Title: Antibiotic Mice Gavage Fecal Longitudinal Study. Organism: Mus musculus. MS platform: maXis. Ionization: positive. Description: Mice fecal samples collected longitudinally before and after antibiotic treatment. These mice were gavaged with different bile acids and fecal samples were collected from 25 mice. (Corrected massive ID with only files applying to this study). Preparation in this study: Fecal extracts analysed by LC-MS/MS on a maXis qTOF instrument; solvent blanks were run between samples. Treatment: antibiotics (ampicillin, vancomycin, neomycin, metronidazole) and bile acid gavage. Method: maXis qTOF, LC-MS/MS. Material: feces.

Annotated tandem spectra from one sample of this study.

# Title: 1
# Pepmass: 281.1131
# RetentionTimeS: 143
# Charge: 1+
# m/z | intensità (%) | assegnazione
93.068 | 5 | 
103.054 | 56 | C8H7+
104.058 | 11 | 
120.081 | 100 | C8H10N+
121.081 | 5 | 
131.014 | 4 | 
131.052 | 5 | 
133.063 | 6 | 
144.088 | 4 | 
146.060 | 14 | C9H8NO+
$$$$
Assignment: Ion C13H17N2O5+, likely [M+H]+ of C13H16N2O5; structure open. Likely class: Carboxylic acids and derivatives. (p = 0.95).
Ranked candidates for C13H16N2O5 [M+H]+: H-phe-asp-oh, NC(Cc1ccccc1)C(=O)NC(CC(=O)O)C(=O)O: 0.23; Asp-Phe, NC(CC(=O)O)C(=O)NC(Cc1ccccc1)C(=O)O: 0.04; CC(NC(=O)NC(Cc1ccccc1)C(=O)O)C(=O)O (in silico): 0.03; something else: 0.70

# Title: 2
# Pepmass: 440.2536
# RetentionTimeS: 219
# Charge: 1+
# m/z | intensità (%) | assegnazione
107.054 | 5 | 
114.055 | 8 | C5H8NO2+
119.050 | 21 | C8H7O+
119.080 | 4 | 
120.053 | 8 | 
145.029 | 10 | C9H5O2+
147.022 | 7 | 
147.045 | 100 | C9H7O2+
148.048 | 26 | 
161.095 | 5 | C11H13O+
177.054 | 9 | C10H9O3+
198.085 | 6 | 
198.132 | 4 | 
203.116 | 6 | 
204.101 | 55 | C12H14NO2+
205.105 | 10 | 
205.141 | 4 | 
206.120 | 65 | 
207.117 | 16 | C16H15+
213.124 | 5 | C10H17N2O3+
222.135 | 5 | 
223.141 | 12 | 
252.083 | 7 | 
265.093 | 10 | 
277.190 | 14 | C16H25N2O2+
292.201 | 10 | C16H26N3O2+
294.217 | 18 | C16H28N3O2+
308.170 | 5 | 
$$$$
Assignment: Ion C25H34N3O4+, likely [M+H]+ of C25H33N3O4; structure open. (p = 0.93).
Ranked candidates for C25H33N3O4 [M+H]+: O=C(C=Cc1ccc(O)cc1)NCCCCNCCCNC(=O)CCc1ccc(O)cc1 (in silico): 0.19; something else: 0.81

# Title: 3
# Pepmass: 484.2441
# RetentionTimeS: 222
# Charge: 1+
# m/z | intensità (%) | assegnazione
110.073 | 6 | 
119.075 | 5 | 
130.050 | 5 | C5H8NO3+
133.102 | 5 | 
141.110 | 5 | 
144.089 | 6 | 
145.029 | 28 | 
146.166 | 5 | 
149.057 | 5 | C4H9N2O4+
152.054 | 5 | 
158.057 | 5 | C5H8N3O3+
163.037 | 20 | C7H5N3O2+•
177.056 | 100 | C13H7N+•
178.058 | 15 | 
187.078 | 5 | 
213.096 | 6 | 
229.160 | 5 | C16H21O+
234.113 | 52 | C13H16NO3+
235.112 | 19 | C17H15O+
261.108 | 5 | C10H17N2O6+
268.037 | 5 | 
290.180 | 8 | 
305.181 | 6 | 
308.195 | 44 | C16H26N3O3+
322.209 | 6 | 
467.222 | 12 | 
469.255 | 5 | 
484.240 | 16 | precursor
$$$$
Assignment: The ion is C26H34N3O6+. (p = 1.00)

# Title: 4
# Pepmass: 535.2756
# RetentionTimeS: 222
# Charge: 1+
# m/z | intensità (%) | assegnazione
86.061 | 9 | 
86.098 | 9 | 
112.076 | 11 | C6H10NO+
116.071 | 40 | C5H10NO2+
120.081 | 25 | C8H10N+
121.086 | 4 | 
132.066 | 50 | C5H10NO3+
133.067 | 4 | 
162.055 | 10 | C9H8NO2+
201.121 | 4 | 
225.158 | 24 | 
226.164 | 7 | 
227.137 | 8 | 
243.170 | 6 | C12H23N2O3+
245.149 | 100 | C11H21N2O4+
246.129 | 5 | C18H16N+
246.155 | 19 | 
253.152 | 12 | 
263.140 | 59 | C14H19N2O3+
264.142 | 12 | 
273.144 | 27 | C12H21N2O5+
$$$$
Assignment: The ion is C26H39N4O8+. Likely class: Polypeptides. (p = 0.94)

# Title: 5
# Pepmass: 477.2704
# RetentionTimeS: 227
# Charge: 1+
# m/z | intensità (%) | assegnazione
101.072 | 5 | C4H9N2O+
116.071 | 23 | C5H10NO2+
120.081 | 31 | C8H10N+
142.121 | 5 | 
187.143 | 100 | C9H19N2O2+
188.147 | 9 | 
215.138 | 13 | C10H19N2O3+
263.138 | 13 | C14H19N2O3+
$$$$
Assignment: Ion C24H37N4O6+, likely [M+H]+ of C24H36N4O6; structure open. Likely class: Polypeptides. (p = 0.98).
Ranked candidates for C24H36N4O6 [M+H]+: CCC(C)C(NC(=O)C(N)C(C)O)C(=O)NC(Cc1ccccc1)C(=O)N1CCCC1C(=O)O (in silico): 0.13; CC(C)CC(NC(=O)C(N)C(C)O)C(=O)NC(Cc1ccccc1)C(=O)N1CCCC1C(=O)O (in silico): 0.08; something else: 0.79

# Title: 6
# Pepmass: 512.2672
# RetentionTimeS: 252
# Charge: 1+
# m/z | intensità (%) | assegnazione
126.022 | 49 | C2H8NO3S+
145.100 | 5 | C11H13+
147.048 | 6 | C6H11O2S+
157.101 | 6 | C12H13+
173.098 | 8 | 
173.132 | 7 | C13H17+
175.111 | 11 | 
175.149 | 6 | 
185.129 | 6 | 
197.133 | 5 | C15H17+
199.149 | 11 | C15H19+
208.061 | 14 | C10H10NO4+
209.132 | 100 | C16H17+
210.136 | 18 | 
211.146 | 8 | 
213.125 | 9 | 
213.167 | 6 | C13H25S+
227.141 | 16 | 
227.182 | 9 | C14H27S+
315.211 | 10 | C24H27+
333.221 | 28 | C24H29O+
334.227 | 6 | 
337.255 | 11 | 
351.233 | 23 | C24H31O2+
352.232 | 7 | 
458.233 | 6 | 
462.267 | 7 | 
476.242 | 10 | 
$$$$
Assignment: The ion is C26H42NO7S+. Likely class: Steroids and steroid derivatives. (p = 0.96)

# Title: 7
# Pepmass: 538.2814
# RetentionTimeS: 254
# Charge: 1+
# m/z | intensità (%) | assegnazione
126.022 | 5 | C2H8NO3S+
148.004 | 100 | 
337.251 | 5 | 
395.255 | 8 | 
413.266 | 9 | C24H38NaO4+
414.279 | 5 | C24H41NNaOS+
502.258 | 15 | 
503.263 | 11 | 
518.221 | 5 | 
520.268 | 11 | C26H43NNaO6S+
536.236 | 7 | 
538.280 | 6 | precursor
$$$$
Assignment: The ion is C26H45NNaO7S+. Likely class: Steroids and steroid derivatives. (p = 1.00)

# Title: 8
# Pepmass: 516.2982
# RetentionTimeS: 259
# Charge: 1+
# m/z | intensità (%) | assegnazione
105.069 | 12 | 
126.022 | 100 | C2H8NO3S+
143.083 | 9 | 
145.028 | 26 | 
145.102 | 10 | C11H13+
147.119 | 11 | 
148.108 | 8 | 
157.102 | 8 | C12H13+
159.117 | 14 | C12H15+
161.133 | 22 | C12H17+
173.133 | 13 | C13H17+
177.056 | 69 | 
177.125 | 11 | 
178.058 | 18 | 
183.118 | 11 | 
199.148 | 14 | C15H19+
201.163 | 8 | 
208.062 | 15 | C10H10NO4+
209.129 | 9 | 
213.166 | 25 | C13H25S+
317.225 | 9 | 
319.243 | 20 | C24H31+
337.251 | 36 | C24H33O+
338.257 | 14 | 
353.247 | 9 | 
355.266 | 12 | C21H39O2S+
460.255 | 9 | 
462.267 | 25 | C26H40NO4S+
$$$$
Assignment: Formula C26H45NO7S, ion [M+H]+. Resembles taurohyocholic acid (CC(CCC(=O)NCCS(=O)(=O)O)C1CCC2C3C(O)C(O)C4CC(O)CCC4(C)C3CCC12C) but not peak for peak; possibly an isomer. Ambiguous: Taurocholic acid (CC(CCC(=O)NCCS(=O)(=O)O)C1CCC2C3C(O)CC4CC(O)CCC4(C)C3CC(O)C12C) fits too. Compound class: Lipids and lipid-like molecules > Steroids and steroid derivatives.

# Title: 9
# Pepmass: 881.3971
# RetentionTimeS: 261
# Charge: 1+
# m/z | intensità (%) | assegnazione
177.054 | 73 | C10H9O3+
178.056 | 8 | 
265.153 | 83 | C14H21N2O3+
266.156 | 12 | 
291.132 | 12 | C15H19N2O4+
441.200 | 100 | 
442.203 | 27 | 
$$$$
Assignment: The ion is C48H57N4O12+. Likely class: Cinnamic acids and derivatives. (p = 0.97)

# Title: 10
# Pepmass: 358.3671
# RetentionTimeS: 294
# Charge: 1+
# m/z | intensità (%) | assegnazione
81.070 | 5 | C6H9+
95.087 | 2 | 
107.086 | 3 | C8H11+
120.082 | 3 | 
124.038 | 3 | 
134.108 | 2 | 
145.045 | 2 | 
182.061 | 2 | 
184.207 | 22 | C12H26N+
185.208 | 3 | 
201.089 | 2 | 
202.217 | 31 | C12H28NO+
203.218 | 5 | 
224.153 | 3 | 
226.021 | 3 | 
237.833 | 2 | 
246.009 | 2 | 
254.151 | 3 | 
268.101 | 2 | 
296.251 | 2 | 
356.354 | 2 | 
358.369 | 100 | precursor
$$$$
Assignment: The ion is C22H48NO2+. (p = 0.99).
Ranked candidates for C22H48NO2 [M]+: C[N+](C)(CCCCCCCCCCO)CCCCCCCCCCO (in silico): 0.12; CCCCCCCCC(O)C[N+](C)(C)CC(O)CCCCCCCC (in silico): 0.04; something else: 0.84

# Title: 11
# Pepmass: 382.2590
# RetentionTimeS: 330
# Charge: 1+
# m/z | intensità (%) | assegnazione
79.043 | 7 | 
85.028 | 49 | C4H5O2+
91.050 | 14 | 
93.071 | 14 | 
95.049 | 10 | C6H7O+
95.083 | 11 | 
105.068 | 19 | 
107.045 | 6 | 
109.105 | 7 | 
119.018 | 6 | 
119.088 | 11 | 
121.099 | 7 | 
131.092 | 6 | 
144.101 | 23 | C7H14NO2+
145.060 | 6 | 
145.100 | 11 | 
147.077 | 11 | 
147.116 | 9 | C11H15+
157.099 | 7 | 
161.130 | 9 | 
171.116 | 7 | C13H15+
173.039 | 7 | 
187.116 | 6 | 
197.103 | 6 | 
203.182 | 6 | 
232.117 | 100 | C10H18NO5+
346.271 | 10 | 
347.412 | 6 | 
$$$$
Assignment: CAR 14:3;O, C21H35NO5, [M+H]+; acylcarnitine by its class-specific fragments.

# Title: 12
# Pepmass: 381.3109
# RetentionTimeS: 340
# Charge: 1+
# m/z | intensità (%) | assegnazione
93.071 | 20 | C7H9+
105.072 | 14 | 
107.085 | 26 | C8H11+
119.085 | 17 | C9H11+
123.081 | 27 | C8H11O+
131.084 | 17 | 
135.080 | 57 | C9H11O+
136.084 | 14 | 
149.057 | 14 | 
149.098 | 34 | 
151.076 | 90 | C9H11O2+
152.078 | 16 | 
159.120 | 17 | 
163.076 | 100 | C10H11O2+
164.080 | 16 | 
165.093 | 33 | 
169.103 | 15 | 
175.112 | 30 | C12H15O+
177.090 | 22 | C11H13O2+
178.089 | 25 | 
187.110 | 19 | 
247.207 | 20 | C17H27O+
257.194 | 14 | 
275.202 | 30 | 
292.224 | 13 | 
346.275 | 54 | C22H36NO2+
347.279 | 20 | 
363.299 | 30 | C22H39N2O2+
$$$$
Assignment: Level 4: C22H40N2O3 | [M+H]+.

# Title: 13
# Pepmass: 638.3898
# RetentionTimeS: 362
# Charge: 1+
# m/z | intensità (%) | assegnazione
111.117 | 7 | C8H15+
133.103 | 5 | 
135.117 | 8 | C10H15+
141.018 | 11 | C6H5O4+
151.076 | 100 | C9H11O2+
152.083 | 8 | 
165.091 | 7 | C10H13O2+
175.071 | 6 | 
176.077 | 5 | 
177.088 | 12 | 
191.108 | 35 | 
192.113 | 6 | 
195.175 | 5 | C13H23O+
203.181 | 10 | 
205.123 | 27 | C13H17O2+
206.129 | 7 | 
217.084 | 11 | 
219.137 | 6 | C14H19O2+
245.226 | 8 | C18H29+
287.199 | 5 | C19H27O2+
291.090 | 17 | C18H13NO3+•
328.114 | 5 | 
409.306 | 6 | 
427.323 | 11 | 
437.195 | 11 | 
445.331 | 7 | C28H45O4+
461.333 | 5 | 
633.283 | 5 | 
$$$$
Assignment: Ion C34H56NO10+, likely [M+NH4]+ of C34H52O10; structure open. Likely class: Prenol lipids. (p = 0.93)

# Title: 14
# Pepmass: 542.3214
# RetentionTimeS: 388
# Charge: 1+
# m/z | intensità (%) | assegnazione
104.107 | 61 | C5H14NO+
109.099 | 5 | 
146.982 | 45 | C2H5NaO4P+
184.073 | 31 | 
337.274 | 25 | C21H37O3+
338.280 | 7 | 
439.214 | 5 | 
483.248 | 100 | C23H41NaO7P+
484.253 | 22 | 
485.261 | 7 | C23H43NaO7P+
542.322 | 12 | precursor
$$$$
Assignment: The ion is C26H50NNaO7P+. Likely class: Glycerophospholipids. (p = 0.99)

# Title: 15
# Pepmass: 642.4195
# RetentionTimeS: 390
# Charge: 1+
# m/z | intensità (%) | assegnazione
104.109 | 5 | 
141.017 | 4 | 
151.076 | 100 | C9H11O2+
152.077 | 19 | 
175.076 | 18 | C11H11O2+
191.105 | 5 | 
217.086 | 8 | C13H13O3+
217.130 | 4 | 
247.102 | 5 | 
291.086 | 10 | C15H15O6+
305.977 | 7 | 
413.336 | 6 | 
431.311 | 4 | 
431.351 | 11 | C28H47O3+
496.355 | 5 | 
$$$$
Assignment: Ion C34H60NO10+, likely [M+NH4]+ of C34H56O10; structure open. Likely class: Prenol lipids. (p = 0.90)

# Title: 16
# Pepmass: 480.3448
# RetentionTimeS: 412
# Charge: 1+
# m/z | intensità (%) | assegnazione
93.073 | 5 | 
104.107 | 49 | C5H14NO+
105.068 | 7 | 
105.109 | 5 | 
117.066 | 6 | 
125.000 | 22 | C2H6O4P+
127.097 | 5 | 
133.095 | 6 | 
148.110 | 7 | 
180.094 | 6 | 
181.027 | 13 | C5H10O5P+
184.073 | 100 | C5H15NO4P+
185.045 | 6 | 
185.077 | 5 | 
189.090 | 7 | C12H13O2+
197.130 | 5 | C8H22O3P+
209.075 | 5 | 
240.104 | 7 | 
262.225 | 5 | 
279.229 | 8 | 
339.288 | 6 | C21H39O3+
480.348 | 29 | precursor
$$$$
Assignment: Ion C24H51NO6P+, likely [M+H]+ of C24H50NO6P; structure open. Likely class: Glycerophospholipids. (p = 0.94)

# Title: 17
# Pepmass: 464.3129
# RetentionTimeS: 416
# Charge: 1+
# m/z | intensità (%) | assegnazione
80.051 | 5 | 
84.081 | 13 | C5H10N+
93.070 | 13 | C7H9+
96.082 | 7 | C6H10N+
98.981 | 6 | 
109.097 | 5 | 
110.097 | 5 | C7H12N+
120.043 | 4 | C7H6NO+
123.121 | 6 | 
135.121 | 6 | 
137.134 | 4 | 
145.100 | 5 | 
149.024 | 4 | C8H5O3+
155.012 | 6 | 
168.067 | 4 | 
173.025 | 5 | 
177.175 | 5 | 
184.003 | 4 | 
184.073 | 4 | C5H15NO4P+
225.875 | 5 | 
292.301 | 100 | C20H38N+
293.230 | 4 | 
293.300 | 25 | 
310.310 | 35 | C20H40NO+
311.319 | 7 | 
390.263 | 6 | 
$$$$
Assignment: Ion C23H47NO6P+, likely [M+H]+ of C23H46NO6P; structure open. Likely class: Glycerophospholipids. (p = 0.91).
Ranked candidates for C23H46NO6P [M+H]+: CCCCCC=CCC=CCCCCCCCCNCCOP(=O)(O)OCC(O)CO (in silico): 0.14; something else: 0.86

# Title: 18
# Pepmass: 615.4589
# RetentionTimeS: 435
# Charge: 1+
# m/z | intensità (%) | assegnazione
137.060 | 9 | C8H9O2+
177.087 | 5 | 
181.009 | 5 | 
191.106 | 4 | C12H15O2+
199.025 | 5 | C8H7O6+
319.224 | 100 | C18H32NaO3+
320.223 | 19 | 
321.232 | 6 | 
439.315 | 4 | 
441.335 | 11 | C27H46NaO3+
442.333 | 5 | 
$$$$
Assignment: The ion is C36H64NaO6+. (p = 0.91)

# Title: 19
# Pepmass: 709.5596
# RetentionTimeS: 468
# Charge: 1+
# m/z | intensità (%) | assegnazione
95.085 | 9 | C7H11+
109.101 | 10 | C8H13+
121.102 | 12 | 
123.116 | 10 | C9H15+
133.101 | 12 | C10H13+
135.117 | 5 | C10H15+
137.096 | 4 | C9H13O+
137.131 | 5 | 
147.116 | 6 | C11H15+
149.128 | 5 | 
151.149 | 10 | C11H19+
155.142 | 6 | C10H19O+
161.134 | 4 | 
163.150 | 14 | 
165.162 | 8 | 
175.148 | 15 | C13H19+
179.179 | 7 | C13H23+
189.162 | 6 | 
245.226 | 60 | C18H29+
246.229 | 12 | 
263.237 | 100 | C18H31O+
264.241 | 24 | 
337.275 | 43 | C21H37O3+
338.278 | 9 | 
355.289 | 4 | 
$$$$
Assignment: The ion is C42H77O8+. (p = 1.00)

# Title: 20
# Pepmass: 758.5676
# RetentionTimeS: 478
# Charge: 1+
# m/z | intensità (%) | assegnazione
120.076 | 5 | 
133.069 | 6 | 
184.073 | 100 | C5H15NO4P+
215.135 | 5 | 
262.167 | 7 | 
263.139 | 5 | 
264.139 | 6 | C18H18NO+
306.272 | 6 | 
377.269 | 12 | C23H37O4+
381.111 | 5 | 
404.284 | 5 | 
430.350 | 5 | 
440.013 | 6 | 
459.354 | 9 | 
477.360 | 6 | C29H49O5+
$$$$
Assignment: Lipid: PC 34:2 (C42H80NO8P, [M+H]+).

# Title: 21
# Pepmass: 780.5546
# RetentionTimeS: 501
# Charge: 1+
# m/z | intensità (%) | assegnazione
103.081 | 4 | 
124.997 | 6 | 
129.100 | 5 | 
132.079 | 5 | 
140.109 | 5 | 
146.980 | 9 | 
184.073 | 100 | C5H15NO4P+
185.078 | 7 | 
253.136 | 8 | 
323.197 | 4 | C15H32O5P+
353.249 | 5 | C24H33O2+
379.276 | 10 | 
380.303 | 4 | 
425.141 | 11 | 
426.249 | 5 | 
551.353 | 5 | C31H52O6P+
561.308 | 5 | 
$$$$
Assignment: [M+H]+ of PC 36:5, C44H78NO8P. (p = 1.00)
